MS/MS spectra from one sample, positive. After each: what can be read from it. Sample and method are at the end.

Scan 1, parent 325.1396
140.0709(0.09) C7H10NO2+
168.0656(0.07) C8H10NO3+
261.1230(0.09) C14H17N2O3+ loss of CH2O2 + H2O
262.1078(0.09) C14H16NO4+ loss of CH5NO2
265.1182(0.06) C13H17N2O4+ loss of C2H4O2
279.1341(0.12) C14H19N2O4+ loss of CH2O2
280.1202(0.10)
289.1183(0.15) C15H17N2O4+ loss of 2 H2O
290.1039(0.09)
307.0924(0.15)
307.1292(0.50) C15H19N2O5+ loss of H2O
307.1655(0.07)
308.1156(0.21)
325.1405(1.00) C15H21N2O6+ (precursor)
Assignment: Ion formula C15H21N2O6+; adduct and structure open. (p = 0.99). Observed at 112 s.

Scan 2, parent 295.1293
126.0551(0.07) C6H8NO2+
218.1024(0.06) C9H16NO5+ loss of C5H3N
231.1152(0.07)
232.0969(0.05) C13H14NO3+ loss of CH5NO2
233.1293(0.08) C13H17N2O2+ loss of CH2O3
235.1100(0.05)
249.1241(0.09) C13H17N2O3+ loss of CH2O2
251.1390(0.05) C13H19N2O3+ loss of CO2
259.1075(0.07) C14H15N2O3+ loss of 2 H2O
263.1032(0.05) C13H15N2O4+ loss of CH4O
277.1185(0.40) C14H17N2O4+ loss of H2O
277.1549(0.05)
278.1036(0.08) C14H16NO5+ loss of NH3
295.1297(1.00) C14H19N2O5+ (precursor)
Assignment: Ion formula C14H19N2O5+; adduct and structure open. (p = 1.00). Observed at 115 s.

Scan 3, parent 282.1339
149.0965(0.08) C10H13O+
151.0759(0.08) C9H11O2+
178.0862(0.14) C10H12NO2+
194.1180(0.10) C11H16NO2+ loss of C3H4O3
224.0922(0.12) C11H14NO4+ loss of C3H6O
236.1284(0.31) C13H18NO3+ loss of CH2O2
237.1233(0.09)
240.1220(0.05)
246.1323(0.08)
264.0854(0.07)
264.1242(0.10) C14H18NO4+ loss of H2O
264.1605(0.06)
265.1188(0.15)
282.1343(1.00) C14H20NO5+ (precursor)
Assignment: Likely formula C14H19NO5 ([M+H]+, ion C14H20NO5+). (p = 0.94). Observed at 113 s.

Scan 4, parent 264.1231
82.0654(0.03) C5H8N+
150.1277(0.03) C10H16N+
160.1116(0.02) C11H14N+
180.1383(0.08) C11H18NO+ loss of C3O3
181.1462(0.11)
196.0970(0.55) C10H14NO3+ loss of C4H4O
218.1180(0.05) C13H16NO2+ loss of CH2O2
236.1279(0.04) C13H18NO3+ loss of CO
246.1120(0.14) C14H16NO3+ loss of H2O
246.1510(0.04)
264.1243(1.00) C14H18NO4+ (precursor)
Assignment: Likely formula C14H17NO4 ([M+H]+, ion C14H18NO4+). (p = 0.80). Observed at 106 s.

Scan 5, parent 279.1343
116.0708(0.09) C5H10NO2+
136.0759(0.09) C8H10NO+
149.0236(0.12) C8H5O3+
152.0708(0.03) C8H10NO2+
163.0867(0.03) C9H11N2O+
217.1345(0.03) C13H17N2O+ loss of CH2O3
233.1292(0.05) C13H17N2O2+ loss of CH2O2
235.1442(0.03) C13H19N2O2+ loss of CO2
243.1132(0.03) C14H15N2O2+ loss of 2 H2O
247.1107(0.03)
261.0884(0.04)
261.1239(0.19) C14H17N2O3+ loss of H2O
262.1074(0.04) C14H16NO4+ loss of NH3
279.1354(1.00) C14H19N2O4+ (precursor)
Assignment: Ion formula C14H19N2O4+; adduct and structure open. (p = 0.99). Observed at 120 s.

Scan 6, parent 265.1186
177.1034(0.05) C10H13N2O+ loss of C3H4O3
179.0811(0.04) C9H11N2O2+ loss of C4H6O2
196.0965(0.03) C10H14NO3+ loss of C3H3NO
197.1007(0.08)
203.1190(0.02) C12H15N2O+ loss of CH2O3
219.1153(0.05)
221.1281(0.04) C12H17N2O2+ loss of CO2
229.1006(0.03)
247.0709(0.02)
247.1083(0.24) C13H15N2O3+ loss of H2O
247.1442(0.10)
248.0914(0.05) C13H14NO4+ loss of NH3
248.1284(0.02)
265.1198(1.00) C13H17N2O4+ (precursor)
Assignment: Ion formula C13H17N2O4+; adduct and structure open. (p = 1.00). Observed at 103 s.

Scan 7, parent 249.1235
127.0755(0.30) C7H11O2+
144.0658(0.02) C6H10NO3+
172.0972(0.02) C8H14NO3+ loss of C5H3N
189.1038(0.01)
203.1184(0.03) C12H15N2O+ loss of CH2O2
204.1023(0.01) C12H14NO2+ loss of CH3NO
205.1339(0.03) C12H17N2O+ loss of CO2
217.0990(0.01)
231.0787(0.02)
231.1135(0.15) C13H15N2O2+ loss of H2O
231.1492(0.08)
232.0976(0.02) C13H14NO3+ loss of NH3
249.1238(1.00) C13H17N2O3+ (precursor)
Assignment: Ion formula C13H17N2O3+; adduct and structure open. (p = 0.99). Observed at 119 s.

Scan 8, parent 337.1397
101.0597(0.05) C5H9O2+
205.0984(0.05)
273.1229(0.07) C15H17N2O3+ loss of CH2O2 + H2O
275.1395(0.09) C15H19N2O3+ loss of CH2O3
277.1187(0.08) C14H17N2O4+ loss of C2H4O2
291.1342(0.08) C15H19N2O4+ loss of CH2O2
293.1502(0.06) C15H21N2O4+ loss of CO2
301.1175(0.09)
305.1137(0.07) C15H17N2O5+ loss of CH4O
305.1512(0.06)
319.0914(0.07)
319.1286(0.37) C16H19N2O5+ loss of H2O
320.1149(0.09)
337.1402(1.00) C16H21N2O6+ (precursor)
Assignment: Likely formula C16H20N2O6 ([M+H]+, ion C16H21N2O6+). (p = 0.76). Observed at 123 s.

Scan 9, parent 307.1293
84.0811(0.03) C5H10N+
88.0760(0.06) C4H10NO+
219.1140(0.04) C12H15N2O2+ loss of C3H4O3
245.1284(0.07) C14H17N2O2+ loss of CH2O3
247.1086(0.03) C13H15N2O3+ loss of C2H4O2
261.1241(0.06) C14H17N2O3+ loss of CH2O2
263.1394(0.05) C14H19N2O3+ loss of CO2
275.1026(0.03) C14H15N2O4+ loss of CH4O
275.1448(0.03)
289.0831(0.03)
289.1190(0.20) C15H17N2O4+ loss of H2O
289.1555(0.04)
290.1039(0.04)
307.1301(1.00) C15H19N2O5+ (precursor)
Assignment: Ion formula C15H19N2O5+; adduct and structure open. (p = 1.00). Observed at 124 s.

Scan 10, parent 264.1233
142.0862(0.01) C7H12NO2+
160.1122(0.02) C11H14N+
196.0969(0.02) C10H14NO3+ loss of C4H4O
200.1072(0.01) C13H14NO+ loss of CH2O2 + H2O
202.1233(0.01) C13H16NO+ loss of CH2O3
204.1003(0.01)
218.1177(0.04) C13H16NO2+ loss of CH2O2
219.1137(0.02)
222.1126(0.02) C12H16NO3+ loss of C2H2O
236.1286(0.01) C13H18NO3+ loss of CO
246.1122(0.15) C14H16NO3+ loss of H2O
246.1503(0.02)
247.1091(0.01)
264.1236(1.00) C14H18NO4+ (precursor)
Assignment: Ion formula C14H18NO4+; adduct and structure open. (p = 1.00). Observed at 112 s.

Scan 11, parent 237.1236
87.0443(0.02) C4H7O2+
120.0810(0.05) C8H10N+
166.0865(0.07) C9H12NO2+ loss of C3H5NO
177.1029(0.05) C10H13N2O+ loss of C2H4O2
178.0863(0.03) C10H12NO2+ loss of C2H5NO
191.0822(0.02) C10H11N2O2+ loss of C2H6O
191.1192(0.06)
192.1022(0.04) C11H14NO2+ loss of CH3NO
193.0973(0.04) C10H13N2O2+ loss of C2H4O
205.0982(0.03) C11H13N2O2+ loss of CH4O
219.0797(0.06)
219.1123(0.17) C12H15N2O2+ loss of H2O
220.0966(0.05) C12H14NO3+ loss of NH3
237.1238(1.00) C12H17N2O3+ (precursor)
Assignment: Ion formula C12H17N2O3+; adduct and structure open. (p = 0.99). Observed at 128 s.

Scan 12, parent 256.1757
89.0599(1.00) C4H9O2+ (piece *CCOCCO)
133.0861(0.75) C6H13O3+ (piece *CCOCCOCCO)
151.0967(0.06) C6H15O4+ (piece *OCCOCCOCCO)
177.1124(0.09) C8H17O4+ (piece *CCOCCOCCOCCO)
195.1231(0.05) C8H19O5+ (piece *OCCOCCOCCOCCO)
239.1493(0.81) C10H23O6+ loss of NH3
Assignment: C10H22O6, seen as [M+NH4]+; assigned to pentaethylene glycol, OCCOCCOCCOCCOCCO. Likely class: Organooxygen compounds. (p = 0.91). Observed at 128 s.
Ranked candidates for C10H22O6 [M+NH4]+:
- pentaethylene glycol, OCCOCCOCCOCCOCCO 0.91
- none of these 0.09

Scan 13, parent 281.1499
136.0759(0.03) C8H10NO+
207.1145(0.01)
219.1146(0.02)
221.0941(0.02)
221.1299(0.01)
235.1093(0.02)
237.1239(0.01) C12H17N2O3+ loss of C2H4O
245.1289(0.22) C14H17N2O2+ loss of 2 H2O
249.0883(0.01)
263.1035(0.07)
263.1394(0.21) C14H19N2O3+ loss of H2O
264.0867(0.02)
264.1223(0.02)
281.1505(1.00) C14H21N2O4+ (precursor)
Assignment: Ion formula C14H21N2O4+; adduct and structure open. (p = 0.99). Observed at 113 s.
Ranked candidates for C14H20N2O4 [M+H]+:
- NCCCC(NC(Cc1ccccc1)C(=O)O)C(=O)O 0.15
- 2,5-bis(propylamino)terephthalic acid, CCCNc1cc(C(=O)O)c(NCCC)cc1C(=O)O 0.09
- none of these 0.76

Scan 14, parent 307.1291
88.0758(0.03) C4H10NO+
229.0990(0.04)
243.1119(0.03)
245.1290(0.08) C14H17N2O2+ loss of CH2O3
247.1077(0.03) C13H15N2O3+ loss of C2H4O2
261.1234(0.06) C14H17N2O3+ loss of CH2O2
263.1394(0.04) C14H19N2O3+ loss of CO2
271.1078(0.03) C15H15N2O3+ loss of 2 H2O
275.1423(0.02)
289.0825(0.02)
289.1184(0.25) C15H17N2O4+ loss of H2O
289.1536(0.04)
290.1013(0.03)
307.1301(1.00) C15H19N2O5+ (precursor)
Assignment: Ion formula C15H19N2O5+; adduct and structure open. (p = 1.00). Observed at 116 s.

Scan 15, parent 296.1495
97.0284(0.05) C5H5O2+
127.0391(0.06) C6H7O3+
136.0617(0.09)
149.0961(0.08) C10H13O+
165.0912(0.05) C10H13O2+
191.1067(0.05) C12H15O2+
208.1336(0.04) C12H18NO2+ loss of C3H4O3
238.1081(0.06) C12H16NO4+ loss of C3H6O
250.1443(0.13) C14H20NO3+ loss of CH2O2
278.1045(0.09)
278.1408(0.08)
279.0983(0.06)
279.1327(0.08)
296.1500(1.00) C15H22NO5+ (precursor)
Assignment: Likely formula C15H21NO5 ([M+H]+, ion C15H22NO5+). (p = 0.92). Observed at 105 s.

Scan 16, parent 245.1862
99.0442(0.05) C5H7O2+
100.0759(0.06) C5H10NO+
100.1122(0.95) C6H14N+
111.0443(0.05) C6H7O2+
117.1386(0.06) C6H17N2+
140.1067(0.04) C8H14NO+
142.0503(0.05)
209.1651(0.20) C12H21N2O+ loss of 2 H2O
210.1491(0.04) C12H20NO2+ loss of H2O + NH3
227.1751(0.09) C12H23N2O2+ loss of H2O
245.1865(1.00) C12H25N2O3+ (precursor)
Assignment: Likely formula C12H24N2O3 ([M+H]+, ion C12H25N2O3+). (p = 0.95). Observed at 102 s.
Ranked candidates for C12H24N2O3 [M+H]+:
- 6-(6-aminohexylamino)-6-oxohexanoic acid, NCCCCCCNC(=O)CCCCC(=O)O (in silico) 0.22
- none of these 0.78

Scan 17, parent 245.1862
99.0443(0.21) C5H7O2+
100.0758(1.00) C5H10NO+
100.1122(0.80) C6H14N+
110.0604(0.14) C6H8NO+
111.0442(0.16) C6H7O2+
114.0914(0.14) C6H12NO+
141.0550(0.14)
142.0499(0.30)
167.0713(0.14)
200.0709(0.22)
200.1282(0.14) C10H18NO3+ loss of C2H7N
209.1649(0.21) C12H21N2O+ loss of 2 H2O
227.0825(0.19)
245.1871(0.95) C12H25N2O3+ (precursor)
Assignment: Ion formula C12H25N2O3+; adduct and structure open. (p = 0.99). Observed at 121 s.

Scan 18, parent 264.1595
82.0651(0.01) C5H8N+
84.0809(0.01) C5H10N+
127.0390(0.01) C6H7O3+
150.1280(0.01) C10H16N+
180.1386(0.02) C11H18NO+ loss of C4H4O2
181.1462(0.03)
196.0970(0.13) C10H14NO3+ loss of C5H8
218.1174(0.01) C13H16NO2+ loss of C2H6O
236.1282(0.01) C13H18NO3+ loss of C2H4
246.1120(0.03)
246.1507(0.01)
264.1596(1.00) C15H22NO3+ (precursor)
Assignment: Ion formula C15H22NO3+; adduct and structure open. (p = 1.00). Observed at 104 s.

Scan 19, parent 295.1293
138.0920(0.05) C8H12NO+
231.1145(0.07)
232.0973(0.06) C13H14NO3+ loss of CH5NO2
233.1289(0.09) C13H17N2O2+ loss of CH2O3
235.1087(0.06) C12H15N2O3+ loss of C2H4O2
249.1241(0.11) C13H17N2O3+ loss of CH2O2
250.1062(0.04)
259.1080(0.06) C14H15N2O3+ loss of 2 H2O
263.1033(0.06) C13H15N2O4+ loss of CH4O
277.0823(0.04)
277.1188(0.33) C14H17N2O4+ loss of H2O
277.1539(0.06)
278.1041(0.08)
295.1298(1.00) C14H19N2O5+ (precursor)
Assignment: Ion formula C14H19N2O5+; adduct and structure open. (p = 1.00). Observed at 125 s.

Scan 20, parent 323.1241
123.1048(0.21)
124.1078(0.19)
158.0816(0.22) C7H12NO3+
193.1783(0.21)
259.1078(0.09) C14H15N2O3+ loss of CH2O2 + H2O
261.1245(0.09) C14H17N2O3+ loss of CH2O3
277.1185(0.19) C14H17N2O4+ loss of CH2O2
291.0979(0.13) C14H15N2O5+ loss of CH4O
305.1134(0.44) C15H17N2O5+ loss of H2O
305.1493(0.21)
305.1929(0.14)
306.0976(0.12) C15H16NO6+ loss of NH3
306.1433(0.11)
323.1241(1.00) C15H19N2O6+ (precursor)
Assignment: Ion formula C15H19N2O6+; adduct and structure open. (p = 0.99). Observed at 128 s.

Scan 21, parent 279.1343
149.0236(0.15) C8H5O3+
159.0847(0.03)
163.0869(0.03) C9H11N2O+
202.1077(0.02) C9H16NO4+ loss of C5H3N
216.1023(0.02) C13H14NO2+ loss of CH5NO2
217.1339(0.02) C13H17N2O+ loss of CH2O3
219.1145(0.03)
233.1299(0.06)
243.1147(0.03)
247.1090(0.05)
261.0895(0.05)
261.1237(0.22) C14H17N2O3+ loss of H2O
262.1083(0.06) C14H16NO4+ loss of NH3
279.1355(1.00) C14H19N2O4+ (precursor)
Assignment: Ion formula C14H19N2O4+; adduct and structure open. (p = 0.95). Observed at 126 s.

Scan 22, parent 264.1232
85.0287(0.02) C4H5O2+
142.0863(0.02) C7H12NO2+
169.0498(0.02) C8H9O4+ loss of C6H9N
190.0855(0.02) C11H12NO2+ loss of C3H6O2
200.1069(0.02) C13H14NO+ loss of CH2O2 + H2O
204.1011(0.02) C12H14NO2+ loss of C2H4O2
218.0824(0.02)
218.1176(0.08) C13H16NO2+ loss of CH2O2
219.1133(0.02)
228.1022(0.02) C14H14NO2+ loss of 2 H2O
246.1123(0.23) C14H16NO3+ loss of H2O
246.1504(0.03)
247.0945(0.02)
264.1236(1.00) C14H18NO4+ (precursor)
Assignment: Ion formula C14H18NO4+; adduct and structure open. (p = 1.00). Observed at 118 s.

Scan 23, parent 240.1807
89.0598(0.50) C4H9O2+
99.0443(0.08) C5H7O2+
103.0390(0.05) C4H7O3+
133.0860(0.29)
141.0547(0.05)
151.0965(0.06) C6H15O4+ loss of C4H11NO
159.0655(0.05)
173.0811(0.08)
177.1124(0.06) C8H17O4+ loss of C2H9NO
195.1231(1.00) C8H19O5+ loss of C2H7N
222.0766(0.09)
222.1104(0.06)
222.1479(0.07)
223.1110(0.05)
Assignment: Likely formula C10H22O5 ([M+NH4]+, ion C10H26NO5+). (p = 0.91). Observed at 103 s.

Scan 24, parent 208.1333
79.0545(0.01) C6H7+
103.0544(0.13) C8H7+
107.0493(0.09) C7H7O+
131.0493(0.32) C9H7O+ loss of C3H11NO
149.0600(0.08) C9H9O2+ loss of C3H9N
162.0914(0.01) C10H12NO+ loss of C2H6O
190.0853(0.02)
190.1220(0.02) C12H16NO+ loss of H2O
208.1335(1.00) C12H18NO2+ (precursor)
Assignment: Ion formula C12H18NO2+; adduct and structure open. (p = 1.00). Observed at 118 s.

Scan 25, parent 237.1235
120.0809(0.03) C8H10N+
138.1028(0.03)
147.0917(0.02) C9H11N2+ loss of C3H6O3
166.0867(0.03) C9H12NO2+ loss of C3H5NO
178.0858(0.03) C10H12NO2+ loss of C2H5NO
191.1191(0.05)
192.1023(0.02) C11H14NO2+ loss of CH3NO
193.0960(0.02)
195.0768(0.02) C9H11N2O3+ loss of C3H6
205.0615(0.05)
219.0792(0.08)
219.1122(0.21) C12H15N2O2+ loss of H2O
220.0965(0.05) C12H14NO3+ loss of NH3
237.1242(1.00) C12H17N2O3+ (precursor)
Assignment: Ion formula C12H17N2O3+; adduct and structure open. (p = 0.99). Observed at 116 s.

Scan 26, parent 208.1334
79.0545(0.01) C6H7+
81.0337(0.01) C5H5O+
99.0441(0.02) C5H7O2+
103.0544(0.10) C8H7+
107.0493(0.07) C7H7O+
131.0493(0.24) C9H7O+ loss of C3H11NO
148.0759(0.01) C9H10NO+ loss of C3H8O
149.0600(0.07) C9H9O2+ loss of C3H9N
162.0913(0.02) C10H12NO+ loss of C2H6O
180.1010(0.01)
190.0854(0.05)
190.1224(0.03) C12H16NO+ loss of H2O
208.1334(1.00) C12H18NO2+ (precursor)
Assignment: Ion formula C12H18NO2+; adduct and structure open. (p = 1.00). Observed at 112 s.

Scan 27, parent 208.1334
99.0442(0.02) C5H7O2+
103.0543(0.08) C8H7+
107.0492(0.06) C7H7O+
131.0493(0.20) C9H7O+ loss of C3H11NO
148.0758(0.03) C9H10NO+ loss of C3H8O
149.0600(0.07) C9H9O2+ loss of C3H9N
162.0912(0.05) C10H12NO+ loss of C2H6O
164.0713(0.02) C9H10NO2+ loss of C3H8
166.0862(0.02) C9H12NO2+ loss of C3H6
180.1017(0.04) C10H14NO2+ loss of C2H4
190.0496(0.02)
190.0852(0.10)
190.1223(0.06) C12H16NO+ loss of H2O
208.1333(1.00) C12H18NO2+ (precursor)
Assignment: Ion formula C12H18NO2+; adduct and structure open. (p = 1.00). Observed at 124 s.

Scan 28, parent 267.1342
138.0916(0.07) C8H12NO+
166.0865(0.04) C9H12NO2+
204.1014(0.04) C12H14NO2+ loss of CH5NO2
207.1150(0.03)
208.0972(0.05) C11H14NO3+ loss of C2H5NO
221.1297(0.08)
222.1125(0.04) C12H16NO3+ loss of CH3NO
231.1149(0.06)
232.0975(0.04) C13H14NO3+ loss of H2O + NH3
235.1091(0.04)
249.0873(0.09)
249.1238(0.31) C13H17N2O3+ loss of H2O
250.1062(0.09)
267.1346(1.00) C13H19N2O4+ (precursor)
Assignment: Ion formula C13H19N2O4+; adduct and structure open. (p = 0.95). Observed at 124 s.

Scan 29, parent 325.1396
140.0711(0.08) C7H10NO2+
168.0662(0.13) C8H10NO3+
261.1245(0.09) C14H17N2O3+ loss of CH2O2 + H2O
262.1047(0.09)
263.1398(0.07) C14H19N2O3+ loss of CH2O3
265.1183(0.07) C13H17N2O4+ loss of C2H4O2
279.1347(0.14) C14H19N2O4+ loss of CH2O2
280.1149(0.08)
289.1179(0.17) C15H17N2O4+ loss of 2 H2O
307.0917(0.11)
307.1290(0.52) C15H19N2O5+ loss of H2O
307.1664(0.07)
308.1164(0.19)
325.1406(1.00) C15H21N2O6+ (precursor)
Assignment: Ion formula C15H21N2O6+; adduct and structure open. (p = 0.99). Observed at 106 s.

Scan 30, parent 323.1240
122.0603(0.06) C7H8NO+
158.0818(0.10) C7H12NO3+
259.1073(0.06) C14H15N2O3+ loss of CH2O2 + H2O
261.1247(0.07)
263.1037(0.06) C13H15N2O4+ loss of C2H4O2
277.1186(0.13) C14H17N2O4+ loss of CH2O2
287.1024(0.08) C15H15N2O4+ loss of 2 H2O
291.0980(0.09) C14H15N2O5+ loss of CH4O
291.1341(0.06)
305.1137(0.34) C15H17N2O5+ loss of H2O
305.1506(0.16)
306.0969(0.08) C15H16NO6+ loss of NH3
306.1445(0.08)
323.1242(1.00) C15H19N2O6+ (precursor)
Assignment: Ion formula C15H19N2O6+; adduct and structure open. (p = 0.99). Observed at 120 s.

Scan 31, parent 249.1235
127.0755(0.21) C7H11O2+
158.0816(0.03) C7H12NO3+ loss of C6H5N
172.0970(0.01) C8H14NO3+ loss of C5H3N
181.1057(0.02)
203.0832(0.01)
203.1193(0.03)
204.0872(0.02)
205.1336(0.02) C12H17N2O+ loss of CO2
221.1291(0.01) C12H17N2O2+ loss of CO
231.0786(0.02)
231.1137(0.11) C13H15N2O2+ loss of H2O
231.1491(0.04)
232.0972(0.02) C13H14NO3+ loss of NH3
249.1239(1.00) C13H17N2O3+ (precursor)
Assignment: Ion formula C13H17N2O3+; adduct and structure open. (p = 0.99). Observed at 113 s.

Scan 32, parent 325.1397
246.1133(0.06) C14H16NO3+ loss of CH5NO3
261.1228(0.11) C14H17N2O3+ loss of CH2O2 + H2O
262.1081(0.11) C14H16NO4+ loss of CH5NO2
265.1183(0.07) C13H17N2O4+ loss of C2H4O2
279.0977(0.06) C13H15N2O5+ loss of C2H6O
279.1338(0.16) C14H19N2O4+ loss of CH2O2
280.1197(0.09)
289.1179(0.14) C15H17N2O4+ loss of 2 H2O
290.1009(0.08)
293.1141(0.08) C14H17N2O5+ loss of CH4O
307.0921(0.13)
307.1296(0.52) C15H19N2O5+ loss of H2O
308.1160(0.20)
325.1406(1.00) C15H21N2O6+ (precursor)
Assignment: Ion formula C15H21N2O6+; adduct and structure open. (p = 0.99). Observed at 124 s.

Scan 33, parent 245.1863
83.0857(0.04) C6H11+
100.1122(0.85) C6H14N+
117.1387(0.07) C6H17N2+
209.1650(0.23) C12H21N2O+ loss of 2 H2O
210.1490(0.04) C12H20NO2+ loss of H2O + NH3
227.1756(0.10) C12H23N2O2+ loss of H2O
245.1863(1.00) C12H25N2O3+ (precursor)
Assignment: Likely formula C12H24N2O3 ([M+H]+, ion C12H25N2O3+). (p = 0.99). Observed at 115 s.
Ranked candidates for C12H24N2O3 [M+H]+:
- 6-(6-aminohexylamino)-6-oxohexanoic acid, NCCCCCCNC(=O)CCCCC(=O)O (in silico) 0.22
- none of these 0.78

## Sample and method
Source given for the study: Ocean Environmental Samples
Acquired on: Q Exactive
Study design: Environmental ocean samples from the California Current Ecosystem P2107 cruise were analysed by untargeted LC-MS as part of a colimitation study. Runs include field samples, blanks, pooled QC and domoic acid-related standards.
Method: Q Exactive
Dataset: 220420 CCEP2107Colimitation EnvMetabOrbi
